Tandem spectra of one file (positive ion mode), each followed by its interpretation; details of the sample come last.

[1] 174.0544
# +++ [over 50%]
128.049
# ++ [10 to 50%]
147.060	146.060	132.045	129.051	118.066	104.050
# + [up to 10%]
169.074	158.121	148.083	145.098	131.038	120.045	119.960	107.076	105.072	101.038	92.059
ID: Composition C10H8NO2+; not identified further. Likely class: Indoles and derivatives. Estimated probability 1.00. It comes off at 2.9 min.
Assigned peaks: 101.038 = C8H5+ loss of C2H3NO2; 104.050 = C7H6N+ loss of C3H2O2; 118.066 = C8H8N+ loss of C2O2; 120.045 = C7H6NO+ loss of C3H2O; 128.049 = C9H6N+ loss of CH2O2; 132.045 = C8H6NO+ loss of C2H2O; 146.060 = C9H8NO+ loss of CO
Structure candidates for C10H9NO3 [M+H-H2O]+, most likely first: (2-oxo-2,3-dihydro-1H-indol-3-yl)acetic acid, O=C(O)CC1C(O)=Nc2ccccc21 (30%); none of these (70%)

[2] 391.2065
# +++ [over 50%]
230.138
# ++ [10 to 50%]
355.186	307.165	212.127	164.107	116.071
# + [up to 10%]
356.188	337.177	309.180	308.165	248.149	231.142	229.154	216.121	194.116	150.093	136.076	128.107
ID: Likely formula C17H30N2O8 ([M+H]+, ion C17H31N2O8+). Likely class: Carboxylic acids and derivatives. Estimated probability 0.91. It comes off at 1.5 min.
Assigned peaks: 116.071 = C5H10NO2+; 128.107 = C7H14NO+; 136.076 = C8H10NO+; 150.093 = C9H12NO+; 164.107 = C10H14NO+; 194.116 = C11H16NO2+ loss of C6H15NO6; 212.127 = C11H18NO3+ loss of C6H13NO5; 216.121 = C10H18NO4+ loss of C7H13NO4; 229.154 = C11H21N2O3+ loss of C6H10O5; 230.138 = C11H20NO4+ loss of C6H11NO4; 248.149 = C11H22NO5+ loss of C6H9NO3; 307.165 = C16H23N2O4+ loss of CH8O4; 309.180 = C16H25N2O4+ loss of CH6O4; 337.177 = C17H25N2O5+ loss of 3 H2O; 355.186 = C17H27N2O6+ loss of 2 H2O
Structure candidates for C17H30N2O8 [M+H]+, most likely first: CC(C)CC(NCC(=O)C(O)C(O)C(O)CO)C(=O)N1CCCC1C(=O)O (in silico) (17%); CCC(C)C(NCC(=O)C(O)C(O)C(O)CO)C(=O)N1CCCC1C(=O)O (in silico) (3%); none of these (80%)

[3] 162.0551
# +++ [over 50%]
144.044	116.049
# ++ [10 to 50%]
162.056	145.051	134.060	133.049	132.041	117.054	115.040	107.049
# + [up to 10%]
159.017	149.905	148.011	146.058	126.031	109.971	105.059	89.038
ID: Likely formula C9H7NO2 ([M+H]+, ion C9H8NO2+). Estimated probability 0.90. It comes off at 2.2 min.
Assigned peaks: 89.038 = C7H5+ loss of C2H3NO2; 107.049 = C7H7O+ loss of C2HNO; 116.049 = C8H6N+ loss of CH2O2; 134.060 = C8H8NO+ loss of CO; 144.044 = C9H6NO+ loss of H2O; 162.056 = precursor
Structure candidates for C9H7NO2 [M+H]+, most likely first: Quinoline-4,8-diol, Oc1ccnc2c(O)cccc12 (7%); 2,8-Quinolinediol, O=c1ccc2cccc(O)c2[nH]1 (6%); quinoline-2,6-diol, Oc1ccc2nc(O)ccc2c1 (5%); none of these (82%)

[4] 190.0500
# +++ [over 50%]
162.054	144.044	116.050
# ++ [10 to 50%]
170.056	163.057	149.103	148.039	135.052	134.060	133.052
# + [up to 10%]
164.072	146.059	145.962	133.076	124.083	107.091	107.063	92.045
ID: Likely formula C10H7NO3 ([M+H]+, ion C10H8NO3+). Estimated probability 0.90. It comes off at 2.1 min.
Assigned peaks: 116.050 = C8H6N+ loss of C2H2O3; 134.060 = C8H8NO+ loss of C2O2; 144.044 = C9H6NO+ loss of CH2O2; 146.059 = C9H8NO+ loss of CO2; 148.039 = C8H6NO2+ loss of C2H2O; 162.054 = C9H8NO2+ loss of CO

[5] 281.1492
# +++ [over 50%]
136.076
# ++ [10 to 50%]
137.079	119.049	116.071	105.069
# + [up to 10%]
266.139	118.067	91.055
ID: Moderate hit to Tyrosyl-Valine, CC(C)C(NC(=O)C(N)Cc1ccc(O)cc1)C(=O)O; C14H20N2O4 as [M+H]+. The formula is firmer than the structure. It comes off at 0.7 min.
Assigned peaks: 91.055 = C7H7+ loss of C7H14N2O4; 116.071 = C5H10NO2+ loss of C9H11NO2; 119.049 = C8H7O+ loss of C6H14N2O3; 136.076 = C8H10NO+ loss of C6H11NO3

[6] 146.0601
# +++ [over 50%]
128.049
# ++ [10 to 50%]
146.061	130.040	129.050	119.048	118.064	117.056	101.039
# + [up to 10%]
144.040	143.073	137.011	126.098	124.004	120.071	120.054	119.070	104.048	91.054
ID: Composition C9H8NO+; not identified further. Possibly formed in the source. Estimated probability 1.00. It comes off at 2.9 min.
Assigned peaks: 91.054 = C7H7+ loss of C2HNO; 101.039 = C8H5+ loss of CH3NO; 118.064 = C8H8N+ loss of CO; 119.048 = C8H7O+ loss of HCN; 128.049 = C9H6N+ loss of H2O; 146.061 = precursor

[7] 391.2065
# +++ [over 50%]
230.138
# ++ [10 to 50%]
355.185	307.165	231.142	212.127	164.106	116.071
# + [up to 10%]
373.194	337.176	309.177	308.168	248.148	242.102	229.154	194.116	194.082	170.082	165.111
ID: Likely formula C17H30N2O8 ([M+H]+, ion C17H31N2O8+). Likely class: Carboxylic acids and derivatives. Estimated probability 0.91. It comes off at 1.6 min.
Assigned peaks: 116.071 = C5H10NO2+; 164.106 = C10H14NO+; 165.111 = C7H17O4+; 170.082 = C8H12NO3+; 194.082 = C10H12NO3+ loss of C7H19NO5; 194.116 = C11H16NO2+ loss of C6H15NO6; 212.127 = C11H18NO3+ loss of C6H13NO5; 229.154 = C11H21N2O3+ loss of C6H10O5; 230.138 = C11H20NO4+ loss of C6H11NO4; 242.102 = C11H16NO5+ loss of C6H15NO3; 248.148 = C11H22NO5+ loss of C6H9NO3; 307.165 = C16H23N2O4+ loss of CH8O4; 337.176 = C17H25N2O5+ loss of 3 H2O; 355.185 = C17H27N2O6+ loss of 2 H2O; 373.194 = C17H29N2O7+ loss of H2O
Structure candidates for C17H30N2O8 [M+H]+, most likely first: CC(C)CC(NCC(=O)C(O)C(O)C(O)CO)C(=O)N1CCCC1C(=O)O (in silico) (17%); CCC(C)C(NCC(=O)C(O)C(O)C(O)CO)C(=O)N1CCCC1C(=O)O (in silico) (3%); none of these (80%)

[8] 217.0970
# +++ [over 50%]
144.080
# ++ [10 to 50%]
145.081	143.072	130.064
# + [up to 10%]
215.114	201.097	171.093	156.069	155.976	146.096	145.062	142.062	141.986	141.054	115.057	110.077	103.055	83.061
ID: Composition C12H13N2O2+; not identified further. Likely class: Indoles and derivatives. Estimated probability 0.94. It comes off at 1.8 min.
Assigned peaks: 83.061 = C4H7N2+ loss of C8H6O2; 103.055 = C8H7+ loss of C4H6N2O2; 130.064 = C9H8N+ loss of C3H5NO2; 144.080 = C10H10N+ loss of C2H3NO2; 146.096 = C10H12N+ loss of C2HNO2; 171.093 = C11H11N2+ loss of CH2O2
Structure candidates for C12H12N2O2 [M+H]+, most likely first: 2-[4-(4-methylphenyl)-1H-imidazol-5-yl]acetic acid, Cc1ccc(-c2nc[nH]c2CC(=O)O)cc1 (7%); N-[2-(1H-indol-3-yl)ethyl]-2-oxoacetamide, O=CC(=O)NCCc1c[nH]c2ccccc12 (4%); none of these (89%)

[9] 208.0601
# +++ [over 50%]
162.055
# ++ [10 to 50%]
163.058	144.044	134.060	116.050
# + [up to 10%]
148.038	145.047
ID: Likely formula C10H9NO4 ([M+H]+, ion C10H10NO4+). Likely class: Indoles and derivatives. Estimated probability 1.00. It comes off at 1.9 min.
Assigned peaks: 116.050 = C8H6N+ loss of C2H4O4; 134.060 = C8H8NO+ loss of C2H2O3; 144.044 = C9H6NO+ loss of CH2O2 + H2O; 148.038 = C8H6NO2+ loss of C2H4O2; 162.055 = C9H8NO2+ loss of CH2O2
Structure candidates for C10H9NO4 [M+H]+, most likely first: 2-(7-hydroxy-2-oxo-1,3-dihydroindol-3-yl)acetic acid, O=C(O)CC1C(=O)Nc2c(O)cccc21 (14%); 2-(6-hydroxy-2-oxo-1,3-dihydroindol-3-yl)acetic acid, O=C(O)CC1C(=O)Nc2cc(O)ccc21 (5%); 2-(5-hydroxy-2-oxo-1,3-dihydroindol-3-yl)acetic acid, O=C(O)CC1C(=O)Nc2ccc(O)cc21 (in silico) (3%); none of these (78%)

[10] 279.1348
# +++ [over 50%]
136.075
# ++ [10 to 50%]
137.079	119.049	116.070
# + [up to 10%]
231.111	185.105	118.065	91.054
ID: [M+H]+ of C14H18N2O4: tyrosyl-proline, NC(Cc1ccc(O)cc1)C(=O)N1CCCC1C(=O)O, or an isomer much like it. Estimated probability 0.90. It comes off at 0.6 min.
Assigned peaks: 91.054 = C7H7+ loss of C7H12N2O4; 116.070 = C5H10NO2+ loss of C9H9NO2; 118.065 = C8H8N+ loss of C6H11NO4; 119.049 = C8H7O+ loss of C6H12N2O3; 136.075 = C8H10NO+ loss of C6H9NO3; 231.111 = C13H15N2O2+ loss of CH4O2
Structure candidates for C14H18N2O4 [M+H]+, most likely first: tyrosyl-proline, NC(Cc1ccc(O)cc1)C(=O)N1CCCC1C(=O)O (90%); none of these (10%)

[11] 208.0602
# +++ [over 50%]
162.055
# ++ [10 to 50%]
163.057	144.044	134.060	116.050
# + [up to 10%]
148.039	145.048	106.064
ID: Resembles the [M+H]+ spectrum of 2-oxo-1,2,3,4-tetrahydroquinoline-4-carboxylic acid (O=C1CC(C(=O)O)c2ccccc2N1, m/z 192.0655); the precursor differs by +O. (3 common, 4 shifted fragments) Formula C10H9NO4, [M+H]+. Treat the relationship as a lead only. It comes off at 1.9 min.
Assigned peaks: 134.060 = C8H8NO+ loss of C2H2O3; 144.044 = C9H6NO+ loss of CH2O2 + H2O; 148.039 = C8H6NO2+ loss of C2H4O2; 162.055 = C9H8NO2+ loss of CH2O2

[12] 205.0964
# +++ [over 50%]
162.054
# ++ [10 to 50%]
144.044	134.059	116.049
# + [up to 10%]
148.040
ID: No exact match. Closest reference: Batoprazine, O=c1ccc2cccc(N3CCNCC3)c2o1 ([M+H]+ 231.1128), shifted by -26.0157 (-C2H2). 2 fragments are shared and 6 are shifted. Formula C11H12N2O2, [M+H]+. The scaffold is a hypothesis. It comes off at 2.0 min.
Assigned peaks: 134.059 = C8H8NO+ loss of C3H5NO; 144.044 = C9H6NO+ loss of C2H7NO; 148.040 = C8H6NO2+ loss of C3H7N; 162.054 = C9H8NO2+ loss of C2H5N

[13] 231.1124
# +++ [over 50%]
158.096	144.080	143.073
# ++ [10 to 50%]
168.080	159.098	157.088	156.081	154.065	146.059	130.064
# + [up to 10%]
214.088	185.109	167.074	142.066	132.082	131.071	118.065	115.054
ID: C13H14N2O2, [M+H]+: Tetrahydroharman-3-carboxylic acid or an isomer (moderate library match). CC1NC(C(=O)O)Cc2c1[nH]c1ccccc21. It comes off at 2.3 min.
Assigned peaks: 118.065 = C8H8N+ loss of C5H7NO2; 130.064 = C9H8N+ loss of C4H7NO2; 142.066 = C10H8N+ loss of C3H7NO2; 144.080 = C10H10N+ loss of C3H5NO2; 146.059 = C9H8NO+ loss of C4H7NO; 154.065 = C11H8N+ loss of C2H7NO2; 156.081 = C11H10N+ loss of C2H5NO2; 158.096 = C11H12N+ loss of C2H3NO2; 168.080 = C12H10N+ loss of CH5NO2; 214.088 = C13H12NO2+ loss of NH3

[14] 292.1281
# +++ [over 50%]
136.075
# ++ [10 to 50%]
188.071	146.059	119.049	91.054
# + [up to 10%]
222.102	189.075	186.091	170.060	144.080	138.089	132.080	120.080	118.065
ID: Composition C14H18N3O4+; not identified further. Likely class: Carboxylic acids and derivatives. Estimated probability 0.99. It comes off at 1.7 min.
Assigned peaks: 91.054 = C7H7+; 118.065 = C8H8N+ loss of C6H10N2O4; 119.049 = C8H7O+ loss of C6H11N3O3; 120.080 = C8H10N+ loss of C6H8N2O4; 132.080 = C9H10N+ loss of C5H8N2O4; 136.075 = C8H10NO+ loss of C6H8N2O3; 138.089 = C3H12N3O3+ loss of C11H6O; 144.080 = C10H10N+ loss of C4H8N2O4; 146.059 = C9H8NO+ loss of C5H10N2O3; 170.060 = C11H8NO+ loss of C3H10N2O3; 186.091 = C12H12NO+ loss of C2H6N2O3; 188.071 = C11H10NO2+ loss of C3H8N2O2
Structure candidates for C14H17N3O4 [M+H]+, most likely first: NC(CO)C(=O)NC(Cc1c[nH]c2ccccc12)C(=O)O (30%); Trp-Ser, NC(Cc1c[nH]c2ccccc12)C(=O)NC(CO)C(=O)O (3%); none of these (67%)

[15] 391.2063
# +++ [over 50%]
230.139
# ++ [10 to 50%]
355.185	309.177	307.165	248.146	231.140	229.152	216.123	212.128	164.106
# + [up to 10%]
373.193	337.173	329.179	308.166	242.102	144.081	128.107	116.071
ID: Likely formula C17H30N2O8 ([M+H]+, ion C17H31N2O8+). Likely class: Carboxylic acids and derivatives. Estimated probability 0.91. It comes off at 1.4 min.
Assigned peaks: 116.071 = C5H10NO2+; 128.107 = C7H14NO+; 144.081 = C10H10N+; 164.106 = C10H14NO+; 212.128 = C11H18NO3+ loss of C6H13NO5; 216.123 = C10H18NO4+ loss of C7H13NO4; 230.139 = C11H20NO4+ loss of C6H11NO4; 242.102 = C11H16NO5+ loss of C6H15NO3; 307.165 = C16H23N2O4+ loss of CH8O4; 355.185 = C17H27N2O6+ loss of 2 H2O; 373.193 = C17H29N2O7+ loss of H2O
Structure candidates for C17H30N2O8 [M+H]+, most likely first: CC(C)CC(NCC(=O)C(O)C(O)C(O)CO)C(=O)N1CCCC1C(=O)O (in silico) (17%); CCC(C)C(NCC(=O)C(O)C(O)C(O)CO)C(=O)N1CCCC1C(=O)O (in silico) (3%); none of these (80%)

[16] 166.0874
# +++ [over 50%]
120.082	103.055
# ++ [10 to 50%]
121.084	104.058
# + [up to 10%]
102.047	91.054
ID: Phenylalanine, NC(Cc1ccccc1)C(=O)O; C9H11NO2, [M+H]+. No standard was run. Likely class: Carboxylic acids and derivatives. Estimated probability 0.93. It comes off at 0.5 min.
Assigned peaks: 91.054 = C7H7+ benzyl/tropylium; 103.055 = C8H7+ loss of CH5NO2; 120.082 = C8H10N+ phenylalanine immonium
Structure candidates for C9H11NO2 [M+H]+, most likely first: Phenylalanine, NC(Cc1ccccc1)C(=O)O (93%); none of these (7%)

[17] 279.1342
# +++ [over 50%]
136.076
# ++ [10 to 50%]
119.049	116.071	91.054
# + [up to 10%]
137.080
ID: Level 3: C14H18N2O4 | [M+H]+ | tyrosyl-proline or isomer | NC(Cc1ccc(O)cc1)C(=O)N1CCCC1C(=O)O. (Organic acids and derivatives / Carboxylic acids and derivatives). It comes off at 0.7 min.
Assigned peaks: 91.054 = C7H7+ loss of C7H12N2O4; 116.071 = C5H10NO2+ loss of C9H9NO2; 119.049 = C8H7O+ loss of C6H12N2O3; 136.076 = C8H10NO+ loss of C6H9NO3

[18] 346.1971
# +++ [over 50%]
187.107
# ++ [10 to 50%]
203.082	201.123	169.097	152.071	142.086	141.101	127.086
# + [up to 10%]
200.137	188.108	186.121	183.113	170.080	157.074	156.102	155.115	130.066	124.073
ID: Likely formula C15H27N3O6 ([M+H]+, ion C15H28N3O6+). Estimated probability 0.95. It comes off at 2.6 min.
Assigned peaks: 127.086 = C6H11N2O+; 130.066 = C9H8N+; 141.101 = C7H13N2O+; 142.086 = C7H12NO2+; 152.071 = C8H10NO2+ loss of C7H18N2O4; 156.102 = C8H14NO2+ loss of C7H14N2O4; 169.097 = C8H13N2O2+ loss of C7H15NO4; 170.080 = C8H12NO3+ loss of C7H16N2O3; 183.113 = C9H15N2O2+ loss of C6H13NO4; 187.107 = C8H15N2O3+ loss of C7H13NO3; 200.137 = C9H18N3O2+ loss of C6H10O4; 201.123 = C9H17N2O3+ loss of C6H11NO3

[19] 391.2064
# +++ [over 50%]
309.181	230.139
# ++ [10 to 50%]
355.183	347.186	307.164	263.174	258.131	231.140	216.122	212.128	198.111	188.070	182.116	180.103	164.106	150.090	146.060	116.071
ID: Likely formula C17H30N2O8 ([M+H]+, ion C17H31N2O8+). Likely class: Carboxylic acids and derivatives. Estimated probability 0.91. It comes off at 1.1 min.
Assigned peaks: 116.071 = C5H10NO2+; 146.060 = C9H8NO+; 150.090 = C9H12NO+; 164.106 = C10H14NO+; 180.103 = C10H14NO2+; 182.116 = C10H16NO2+; 188.070 = C11H10NO2+; 198.111 = C10H16NO3+ loss of C7H15NO5; 212.128 = C11H18NO3+ loss of C6H13NO5; 216.122 = C10H18NO4+ loss of C7H13NO4; 230.139 = C11H20NO4+ loss of C6H11NO4; 258.131 = C12H20NO5+ loss of C5H11NO3; 263.174 = C15H23N2O2+ loss of C2H8O6; 307.164 = C16H23N2O4+ loss of CH8O4; 309.181 = C16H25N2O4+ loss of CH6O4; 347.186 = C15H27N2O7+ loss of C2H4O; 355.183 = C17H27N2O6+ loss of 2 H2O
Structure candidates for C17H30N2O8 [M+H]+, most likely first: CC(C)CC(NCC(=O)C(O)C(O)C(O)CO)C(=O)N1CCCC1C(=O)O (in silico) (12%); CCC(C)C(NCC(=O)C(O)C(O)C(O)CO)C(=O)N1CCCC1C(=O)O (in silico) (4%); none of these (84%)

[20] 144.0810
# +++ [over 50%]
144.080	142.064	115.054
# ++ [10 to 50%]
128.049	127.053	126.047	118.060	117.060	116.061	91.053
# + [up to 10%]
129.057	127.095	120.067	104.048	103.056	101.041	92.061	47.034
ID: Composition C10H10N+; not identified further. Likely class: Indoles and derivatives. Estimated probability 1.00. It comes off at 1.4 min.
Assigned peaks: 91.053 = C7H7+ loss of C3H3N; 103.056 = C8H7+ loss of C2H3N; 115.054 = C9H7+ loss of CH3N; 127.053 = C10H7+ loss of NH3; 128.049 = C9H6N+ loss of CH4; 144.080 = precursor

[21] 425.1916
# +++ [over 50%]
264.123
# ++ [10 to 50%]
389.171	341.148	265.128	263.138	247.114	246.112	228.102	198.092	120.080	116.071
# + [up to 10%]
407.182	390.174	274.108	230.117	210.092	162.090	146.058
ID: Likely formula C20H28N2O8 ([M+H]+, ion C20H29N2O8+). Estimated probability 0.97. It comes off at 2.9 min.
Assigned peaks: 116.071 = C5H10NO2+; 120.080 = C8H10N+; 162.090 = C10H12NO+; 198.092 = C13H12NO+; 210.092 = C14H12NO+; 228.102 = C14H14NO2+ loss of C6H15NO6; 230.117 = C14H16NO2+ loss of C6H13NO6; 246.112 = C14H16NO3+ loss of C6H13NO5; 247.114 = C18H15O+ loss of C2H14N2O7; 263.138 = C14H19N2O3+ loss of C6H10O5; 264.123 = C14H18NO4+ loss of C6H11NO4; 274.108 = C15H16NO4+ loss of C5H13NO4; 341.148 = C19H21N2O4+ loss of CH8O4; 389.171 = C20H25N2O6+ loss of 2 H2O; 407.182 = C20H27N2O7+ loss of H2O
Structure candidates for C20H28N2O8 [M+H]+, most likely first: O=C(CNC(Cc1ccccc1)C(=O)N1CCCC1C(=O)O)C(O)C(O)C(O)CO (in silico) (19%); O=C(O)C1CCCN1C(=O)C(Cc1ccccc1)NCC1(O)OC(CO)C(O)C1O (in silico) (4%); none of these (77%)

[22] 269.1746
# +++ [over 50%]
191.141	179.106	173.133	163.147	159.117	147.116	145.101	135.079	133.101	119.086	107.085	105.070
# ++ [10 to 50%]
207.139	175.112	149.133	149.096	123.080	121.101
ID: Composition C15H25O4+; not identified further. Likely class: Prenol lipids. Estimated probability 1.00. It comes off at 2.9 min.
Assigned peaks: 105.070 = C8H9+ loss of C7H16O4; 107.085 = C8H11+ loss of C7H14O4; 119.086 = C9H11+ loss of C6H14O4; 121.101 = C9H13+ loss of C6H12O4; 123.080 = C8H11O+ loss of C7H14O3; 133.101 = C10H13+ loss of C5H12O4; 135.079 = C9H11O+ loss of C6H14O3; 145.101 = C11H13+ loss of C4H12O4; 147.116 = C11H15+ loss of C4H10O4; 149.096 = C10H13O+ loss of C5H12O3; 149.133 = C11H17+ loss of C4H8O4; 159.117 = C12H15+ loss of C3H10O4; 163.147 = C12H19+ loss of C3H6O4; 173.133 = C13H17+ loss of C2H8O4; 175.112 = C12H15O+ loss of C3H10O3; 179.106 = C11H15O2+ loss of C4H10O2; 191.141 = C13H19O+ loss of C2H6O3; 207.139 = C13H19O2+ loss of C2H6O2
Structure candidates for C15H24O4 [M+H]+, most likely first: Deoxydihydro-artemisinin, CC1CCC2C(C)C(O)OC3OC4(C)CCC1C32O4 (6%); CC1CCC2C(C)COC3OC4(C)CCC1C32OO4 (4%); none of these (90%)

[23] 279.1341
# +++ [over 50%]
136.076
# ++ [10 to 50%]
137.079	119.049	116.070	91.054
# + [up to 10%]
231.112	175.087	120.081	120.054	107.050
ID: [M+H]+ of C14H18N2O4: tyrosyl-proline, NC(Cc1ccc(O)cc1)C(=O)N1CCCC1C(=O)O, or an isomer much like it. Likely class: Carboxylic acids and derivatives. Estimated probability 0.91. It comes off at 0.8 min.
Assigned peaks: 91.054 = C7H7+ loss of C7H12N2O4; 107.050 = C7H7O+ loss of C7H12N2O3; 116.070 = C5H10NO2+ loss of C9H9NO2; 119.049 = C8H7O+ loss of C6H12N2O3; 120.081 = C8H10N+ loss of C6H9NO4; 136.076 = C8H10NO+ loss of C6H9NO3; 175.087 = C10H11N2O+ loss of C4H8O3; 231.112 = C13H15N2O2+ loss of CH4O2
Structure candidates for C14H18N2O4 [M+H]+, most likely first: tyrosyl-proline, NC(Cc1ccc(O)cc1)C(=O)N1CCCC1C(=O)O (91%); none of these (9%)

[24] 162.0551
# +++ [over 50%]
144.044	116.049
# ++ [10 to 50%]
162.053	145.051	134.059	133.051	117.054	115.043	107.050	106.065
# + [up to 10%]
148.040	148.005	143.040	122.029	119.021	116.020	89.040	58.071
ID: Composition C9H8NO2+; not identified further. Likely class: Quinolines and derivatives. Estimated probability 1.00. It comes off at 2.2 min.
Assigned peaks: 89.040 = C7H5+ loss of C2H3NO2; 106.065 = C7H8N+ loss of C2O2; 107.050 = C7H7O+ loss of C2HNO; 116.049 = C8H6N+ loss of CH2O2; 134.059 = C8H8NO+ loss of CO; 144.044 = C9H6NO+ loss of H2O; 148.040 = C8H6NO2+ loss of CH2; 162.053 = precursor

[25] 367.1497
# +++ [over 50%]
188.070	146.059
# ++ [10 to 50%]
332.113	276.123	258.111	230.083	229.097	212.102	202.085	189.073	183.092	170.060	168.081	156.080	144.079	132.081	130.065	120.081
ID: [M+H]+ of C17H22N2O7. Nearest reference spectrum 1-beta-D-Glucopyranosyl-L-tryptophan, NC(Cc1cn(C2OC(CO)C(O)C(O)C2O)c2ccccc12)C(=O)O; the fit is partial, so an isomer is as likely. Compound class: Nucleosides, nucleotides, and analogues / Nucleoside and nucleotide analogues. It comes off at 0.9 min.
Assigned peaks: 130.065 = C9H8N+; 132.081 = C9H10N+; 144.079 = C10H10N+; 146.059 = C9H8NO+; 156.080 = C11H10N+; 168.081 = C12H10N+ loss of C5H13NO7; 170.060 = C11H8NO+ loss of C6H15NO6; 183.092 = C12H11N2+ loss of C5H12O7; 188.070 = C11H10NO2+ loss of C6H13NO5; 202.085 = C12H12NO2+ loss of C5H11NO5; 229.097 = C13H13N2O2+ loss of C4H10O5; 230.083 = C13H12NO3+ loss of C4H11NO4; 258.111 = C15H16NO3+ loss of C2H7NO4; 276.123 = C15H18NO4+ loss of C2H5NO3; 332.113 = C17H18NO6+ loss of H2O + NH3

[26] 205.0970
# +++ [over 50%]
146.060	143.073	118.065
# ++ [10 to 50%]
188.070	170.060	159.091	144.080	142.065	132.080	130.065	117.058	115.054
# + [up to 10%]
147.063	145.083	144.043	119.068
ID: Level 2: Tryptophan | C11H12N2O2 | [M+H]+ | NC(Cc1c[nH]c2ccccc12)C(=O)O. Class: Organoheterocyclic compounds / Indoles and derivatives. It comes off at 0.9 min.
Assigned peaks: 115.054 = C9H7+ loss of C2H6N2O2; 118.065 = C8H8N+ from *c1c[nH]c2ccccc12; 130.065 = C9H8N+ indolylmethyl (quinolinium); 132.080 = C9H10N+ from *Cc1c[nH]c2ccccc12; 142.065 = C10H8N+ loss of CH5NO2; 144.080 = C10H10N+ loss of CH3NO2; 146.060 = C9H8NO+ loss of C2H5NO; 159.091 = C10H11N2+ tryptophan immonium; 170.060 = C11H8NO+ loss of H2O + NH3; 188.070 = C11H10NO2+ loss of NH3

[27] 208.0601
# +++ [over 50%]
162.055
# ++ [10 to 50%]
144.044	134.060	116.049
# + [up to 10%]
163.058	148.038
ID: Likely formula C10H9NO4 ([M+H]+, ion C10H10NO4+). Estimated probability 1.00. It comes off at 1.9 min.
Assigned peaks: 116.049 = C8H6N+ loss of C2H4O4; 134.060 = C8H8NO+ loss of C2H2O3; 144.044 = C9H6NO+ loss of CH2O2 + H2O; 148.038 = C8H6NO2+ loss of C2H4O2; 162.055 = C9H8NO2+ loss of CH2O2
Structure candidates for C10H9NO4 [M+H]+, most likely first: 2-(7-hydroxy-2-oxo-1,3-dihydroindol-3-yl)acetic acid, O=C(O)CC1C(=O)Nc2c(O)cccc21 (14%); 2-(6-hydroxy-2-oxo-1,3-dihydroindol-3-yl)acetic acid, O=C(O)CC1C(=O)Nc2cc(O)ccc21 (5%); 2-(5-hydroxy-2-oxo-1,3-dihydroindol-3-yl)acetic acid, O=C(O)CC1C(=O)Nc2ccc(O)cc21 (in silico) (3%); none of these (78%)

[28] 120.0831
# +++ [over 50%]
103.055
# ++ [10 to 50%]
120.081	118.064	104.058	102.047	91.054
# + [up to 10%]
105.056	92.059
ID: Composition C8H10N+; not identified further. Estimated probability 0.92. It comes off at 0.5 min.
Assigned peaks: 91.054 = C7H7+ loss of CH3N; 103.055 = C8H7+ loss of NH3; 120.081 = precursor

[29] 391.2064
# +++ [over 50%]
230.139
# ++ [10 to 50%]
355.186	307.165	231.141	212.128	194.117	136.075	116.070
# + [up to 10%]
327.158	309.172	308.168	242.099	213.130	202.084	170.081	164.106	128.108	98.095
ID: Likely formula C17H30N2O8 ([M+H]+, ion C17H31N2O8+). Likely class: Carboxylic acids and derivatives. Estimated probability 0.91. It comes off at 1.7 min.
Assigned peaks: 98.095 = C6H12N+; 116.070 = C5H10NO2+; 128.108 = C7H14NO+; 136.075 = C8H10NO+; 164.106 = C10H14NO+; 170.081 = C8H12NO3+; 194.117 = C11H16NO2+ loss of C6H15NO6; 212.128 = C11H18NO3+ loss of C6H13NO5; 230.139 = C11H20NO4+ loss of C6H11NO4; 307.165 = C16H23N2O4+ loss of CH8O4; 327.158 = C15H23N2O6+ loss of C2H8O2; 355.186 = C17H27N2O6+ loss of 2 H2O
Structure candidates for C17H30N2O8 [M+H]+, most likely first: CC(C)CC(NCC(=O)C(O)C(O)C(O)CO)C(=O)N1CCCC1C(=O)O (in silico) (17%); CCC(C)C(NCC(=O)C(O)C(O)C(O)CO)C(=O)N1CCCC1C(=O)O (in silico) (3%); none of these (80%)

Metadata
The study covers: Homo sapiens, Rattus norvegicus
Instrument: maXis
Preparation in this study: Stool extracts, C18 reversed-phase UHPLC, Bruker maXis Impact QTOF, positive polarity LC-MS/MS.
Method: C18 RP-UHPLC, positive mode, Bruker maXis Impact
Material: stool
Data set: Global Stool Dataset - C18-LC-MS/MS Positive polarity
